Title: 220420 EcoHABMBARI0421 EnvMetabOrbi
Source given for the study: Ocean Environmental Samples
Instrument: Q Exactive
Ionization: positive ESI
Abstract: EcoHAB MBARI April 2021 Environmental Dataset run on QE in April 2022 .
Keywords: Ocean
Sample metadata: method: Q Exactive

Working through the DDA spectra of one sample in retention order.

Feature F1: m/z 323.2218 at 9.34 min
strong (>30%): 81.0701 [C6H9+] 91.0543 [C7H7+] 93.0700 [C7H9+] 95.0856 [C7H11+] 97.0647 [C6H9O+] 105.0700 [C8H9+] 107.0857 [C8H11+] 109.1013 [C8H13+] 119.0855 [C9H11+] 121.1012 [C9H13+] 123.0806 [C8H11O+] 133.1011 [C10H13+] 139.0753 [C8H11O2+] 147.1172 [C11H15+] 200.1730 213.1639 [C16H21+] 249.1849 [C16H25O2+ loss of C3H6O2] 323.2215 [C19H31O4+ (precursor)]
Identity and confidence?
Composition C19H31O4+; not identified further.

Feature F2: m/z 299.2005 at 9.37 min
strong (>30%): 95.0857 [C7H11+] 299.2009 [C20H27O2+ (precursor)]
medium (5-30%): 81.0701 [C6H9+] 91.0543 [C7H7+] 93.0700 [C7H9+] 111.0442 [C6H7O2+] 119.0855 [C9H11+] 129.0700 [C10H9+] 131.0858 [C10H11+] 137.0600 [C8H9O2+] 143.0857 [C11H11+] 145.1012 [C11H13+] 157.1014 [C12H13+] 169.1017 [C13H13+] 171.1169 [C13H15+] 183.1173 [C14H15+] 197.1328 [C15H17+] 281.1902 [C20H25O+ loss of H2O]
Annotation?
Composition C20H27O2+; not identified further.

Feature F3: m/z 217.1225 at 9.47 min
strong (>30%): 97.0285 [C5H5O2+] 217.1225 [C14H17O2+ (precursor)]
medium (5-30%): 79.0545 [C6H7+] 91.0543 [C7H7+] 105.0700 [C8H9+] 123.0441 [C7H7O2+ loss of C7H10] 133.1012 [C10H13+ loss of C4H4O2] 173.0598 [C11H9O2+ loss of C3H8] 174.0676 [C11H10O2+•] 175.0755 [C11H11O2+ loss of C3H6] 187.0754 [C12H11O2+ loss of C2H6] 188.0832 [C12H12O2+•]
weak (<5%): 107.0856 [C8H11+] 117.0699 [C9H9+] 119.0856 [C9H11+ loss of C5H6O2] 129.0698 [C10H9+ loss of C4H8O2] 147.0441 [C9H7O2+ loss of C5H10] 147.1168 [C11H15+ loss of C3H2O2]
What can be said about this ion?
Composition C14H17O2+; not identified further.

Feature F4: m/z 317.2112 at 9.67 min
strong (>30%): 91.0543 [C7H7+] 93.0700 [C7H9+] 95.0856 [C7H11+] 97.0649 [C6H9O+] 101.0598 [C5H9O2+] 105.0699 [C8H9+] 107.0856 [C8H11+] 117.0699 [C9H9+] 119.0857 [C9H11+] 129.0547 [C6H9O3+] 131.0856 [C10H11+] 133.1012 [C10H13+] 143.0856 [C11H11+] 145.1013 [C11H13+] 157.1015 [C12H13+] 173.1326 [C13H17+] 299.2008 [C20H27O2+ loss of H2O] 317.2113 [C20H29O3+ (precursor)]
Identity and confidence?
Composition C20H29O3+; not identified further.

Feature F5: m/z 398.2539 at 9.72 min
strong (>30%): 85.0285 [C4H5O2+] 93.0699 [C7H9+]
medium (5-30%): 79.0544 [C6H7+] 81.0701 [C6H9+] 91.0543 [C7H7+] 105.0699 [C8H9+] 107.0856 [C8H11+] 117.0699 [C9H9+] 119.0855 [C9H11+] 121.1012 [C9H13+] 131.0855 [C10H11+] 133.1012 [C10H13+] 135.1168 [C10H15+] 147.1169 [C11H15+] 157.1013 [C12H13+] 159.1169 [C12H15+] 161.0961 [C11H13O+] 299.2005 [C20H27O2+ loss of CH9NO4]
What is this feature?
Composition C21H36NO6+; not identified further.

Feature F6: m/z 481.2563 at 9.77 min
strong (>30%): 309.2425 [C19H33O3+]
medium (5-30%): 81.0701 [C6H9+] 83.0857 [C6H11+] 93.0700 [C7H9+] 95.0856 [C7H11+] 109.1012 [C8H13+]
weak (<5%): 79.0544 91.0543 97.1012 98.9842 107.0856 119.0856 121.1012 123.1168 133.1012 135.1168 [C10H15+] 147.1168 161.1325
Best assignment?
[M+H]+ of LPG 16:2, C22H41O9P.

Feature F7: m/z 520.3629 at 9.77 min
strong (>30%): 184.0733
medium (5-30%): 86.0965 124.9998 236.1493 [C10H22NO5+] 520.3625 [C30H50NO6+ (precursor)]
weak (<5%): 502.3523
Which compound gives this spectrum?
[M+H]+ of LDGTS 20:5, C30H49NO6 (rule-based lipid annotation).

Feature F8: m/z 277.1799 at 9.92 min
strong (>30%): 137.0599 [C8H9O2+] 151.1119 [C10H15O+] 169.0862 [C9H13O3+] 213.1275 [C15H17O+ loss of C2H8O2] 219.1383 [C14H19O2+ loss of C3H6O] 245.1539 [C16H21O2+ loss of CH4O] 277.1813 [C17H25O3+ (precursor)]
medium (5-30%): 75.0444 [C3H7O2+] 81.0702 [C6H9+] 109.0649 [C7H9O+] 111.0806 [C7H11O+] 125.0599 [C7H9O2+] 139.0755 [C8H11O2+] 153.0912 [C9H13O2+] 167.1068 [C10H15O2+] 183.1018 [C10H15O3+ loss of C7H10] 185.1326 [C14H17+ loss of C3H8O3] 187.1119 [C13H15O+ loss of C4H10O2]
Annotation?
Composition C17H25O3+; not identified further.

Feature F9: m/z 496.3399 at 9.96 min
strong (>30%): 184.0735 [C5H15NO4P+] 285.2427 [C17H33O3+]
medium (5-30%): 81.0701 [C6H9+] 85.1014 [C6H13+] 86.0966 [C5H12N+] 95.0856 [C7H11+] 97.1013 [C7H13+] 104.1071 [C5H14NO+] 109.1013 [C8H13+] 123.1169 [C9H15+] 141.0183 [C6H5O4+] 211.2058 [C14H27O+] 229.2163 [C14H29O2+] 303.2533 [C17H35O4+] 496.3414 [C24H51NO7P+ (precursor)]
weak (<5%): 83.0858 111.1170 [C8H15+] 125.0000 [C2H6O4P+]
What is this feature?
[M+H]+ of LPC 16:0, C24H50NO7P (rule-based lipid annotation).

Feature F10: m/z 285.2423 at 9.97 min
strong (>30%): 285.2426 [C17H33O3+ (precursor)]
medium (5-30%): 81.0701 [C6H9+] 83.0857 [C6H11+] 85.1013 [C6H13+] 95.0856 [C7H11+] 97.1012 [C7H13+] 109.1013 [C8H13+] 123.1169 [C9H15+] 211.2058 [C14H27O+ loss of C3H6O2] 229.2164 [C14H29O2+ loss of C3H4O]
weak (<5%): 85.0650 [C5H9O+] 89.0598 103.0754 [C5H11O2+] 111.1169 [C8H15+] 117.0911 [C6H13O2+] 137.1325 [C10H17+] 193.1949 [C14H25+ loss of C3H8O3] 225.1275
Annotation?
Composition C17H33O3+; not identified further.

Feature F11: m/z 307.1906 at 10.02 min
strong (>30%): 125.0599 [C7H9O2+] 247.1696 [C16H23O2+ loss of C2H4O2] 289.1802 [C18H25O3+ loss of H2O] 307.1913 [C18H27O4+ (precursor)]
medium (5-30%): 109.0649 [C7H9O+] 109.1013 [C8H13+] 137.0963 [C9H13O+] 145.1014 [C11H13+] 149.0963 [C10H13O+] 151.0756 [C9H11O2+] 152.0790 153.0911 [C9H13O2+] 159.0809 [C11H11O+] 165.0912 [C10H13O2+] 177.0913 [C11H13O2+] 191.1068 [C12H15O2+] 233.1537 [C15H21O2+ loss of C3H6O2] 261.1852 [C17H25O2+ loss of CH2O2]
Best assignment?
Composition C18H27O4+; not identified further.

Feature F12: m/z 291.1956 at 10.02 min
strong (>30%): 89.0598 163.0755 [C10H11O2+] 291.1953 [C18H27O3+ (precursor)]
medium (5-30%): 81.0702 [C6H9+] 85.1014 [C6H13+] 93.0701 [C7H9+] 95.0857 [C7H11+] 105.0700 [C8H9+] 107.0492 [C7H7O+] 107.0857 [C8H11+] 119.0854 [C9H11+] 123.0804 [C8H11O+] 131.0858 [C10H11+] 149.0962 [C10H13O+] 151.0968 259.0969 259.1330 273.1852 [C18H25O2+ loss of H2O]
Best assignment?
Composition C18H27O3+; not identified further.

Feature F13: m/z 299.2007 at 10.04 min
strong (>30%): 281.1900 [C20H25O+ loss of H2O] 299.2002 [C20H27O2+ (precursor)]
medium (5-30%): 81.0701 [C6H9+] 93.0700 [C7H9+] 95.0856 [C7H11+] 97.0649 [C6H9O+] 117.0698 [C9H9+] 119.0855 [C9H11+] 129.0699 [C10H9+] 131.0857 [C10H11+] 133.1013 [C10H13+] 143.0856 [C11H11+] 157.1012 [C12H13+] 169.1011 [C13H13+] 171.1167 [C13H15+] 183.1172 [C14H15+] 197.1325 [C15H17+] 215.1433 [C15H19O+ loss of C5H8O]
Annotation?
Composition C20H27O2+; not identified further.

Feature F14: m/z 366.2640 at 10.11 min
strong (>30%): 81.0701 [C6H9+] 91.0542 [C7H7+] 93.0700 [C7H9+] 95.0856 [C7H11+] 101.0598 [C5H9O2+] 105.0701 [C8H9+] 107.0493 [C7H7O+] 107.0856 [C8H11+] 119.0858 [C9H11+] 131.0857 [C10H11+] 145.1012 [C11H13+] 149.0963 [C10H13O+] 303.2322 [C20H31O2+ loss of CH5NO2]
medium (5-30%): 109.1013 [C8H13+] 129.0699 [C10H9+] 169.1013 [C13H13+] 221.1538 [C14H21O2+] 331.2270 [C21H31O3+ loss of H2O + NH3]
What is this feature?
C21H36NO4+; most likely C21H32O4 as [M+NH4]+. No structure assigned.

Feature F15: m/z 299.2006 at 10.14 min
strong (>30%): 97.0649 [C6H9O+] 299.1999 [C20H27O2+ (precursor)]
medium (5-30%): 79.0545 [C6H7+] 81.0701 [C6H9+] 93.0700 [C7H9+] 95.0856 [C7H11+] 107.0856 [C8H11+] 119.0855 [C9H11+] 131.0857 [C10H11+] 145.1013 [C11H13+] 149.0963 [C10H13O+] 157.1014 [C12H13+] 169.1013 [C13H13+] 171.1170 [C13H15+] 187.1120 [C13H15O+] 197.1327 [C15H17+] 215.1436 [C15H19O+ loss of C5H8O] 281.1899 [C20H25O+ loss of H2O]
What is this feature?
Composition C20H27O2+; not identified further.

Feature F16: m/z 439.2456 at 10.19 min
strong (>30%): 155.0105 [C3H8O5P+] 285.2426 [C17H33O3+]
medium (5-30%): 81.0701 [C6H9+] 85.1013 [C6H13+] 95.0856 [C7H11+] 98.9843 [H4O4P+] 109.1013 [C8H13+] 211.2058 [C14H27O+] 421.2350 [C20H38O7P+ loss of H2O]
weak (<5%): 83.0857 97.1013 111.1169 123.1169 [C9H15+] 136.9999 [C3H6O4P+] 229.2165 365.2087
Identity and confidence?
Composition C20H40O8P+; not identified further. Likely class: Glycerophospholipids.

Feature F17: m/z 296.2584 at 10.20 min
strong (>30%): 81.0701 [C6H9+] 93.0700 [C7H9+] 95.0856 [C7H11+] 107.0855 [C8H11+] 109.1014 [C8H13+] 121.1014 [C9H13+] 135.1171 [C10H15+] 153.1276 [C10H17O+] 243.2108 [C18H27+ loss of 2 H2O + NH3] 255.1384 261.2216 [C18H29O+ loss of H2O + NH3] 279.2321 [C18H31O2+ loss of NH3]
medium (5-30%): 83.0858 [C6H11+] 123.1167 [C9H15+] 137.1329 [C10H17+] 149.1328 [C11H17+] 161.1325 [C12H17+] 233.2269 [C17H29+ loss of CH5NO2]
Identity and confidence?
Composition C18H34NO2+; not identified further.

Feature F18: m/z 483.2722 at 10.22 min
strong (>30%): 117.0548 [C5H9O3+] 155.0105 [C3H8O5P+] 253.0474 [C8H14O7P+]
medium (5-30%): 98.9843 [H4O4P+] 137.0000 [C3H6O4P+] 197.0211 [C5H10O6P+] 311.2585 [C19H35O3+]
weak (<5%): 81.0701 83.0856 95.0856 97.1013 104.1071 121.1013 237.2210 447.2493
Which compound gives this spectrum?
[M+H]+ of LPG 16:1, C22H43O9P.

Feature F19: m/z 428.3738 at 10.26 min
strong (>30%): 309.2791 [C20H37O2+] 428.3738 [C25H50NO4+ (precursor)]
medium (5-30%): 99.0442 [C5H7O2+]
weak (<5%): 81.0702 83.0858 95.0857 107.0857 109.1015 121.1013 146.1178
Best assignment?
Best ion formula, uncertain: C25H50NO4+.

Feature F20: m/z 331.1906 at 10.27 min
strong (>30%): 149.0599 [C9H9O2+] 271.1694 [C18H23O2+ loss of C2H4O2]
medium (5-30%): 121.1013 [C9H13+] 177.0911 [C11H13O2+] 191.1068 [C12H15O2+]
weak (<5%): 109.0649 149.0961 [C10H13O+] 151.0755 173.0962 189.1275 213.1275 215.1069 229.1588 [C16H21O+] 331.1907 [C20H27O4+ (precursor)]
What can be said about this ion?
C20H27O4+; most likely C20H26O4 as [M+H]+. No structure assigned.
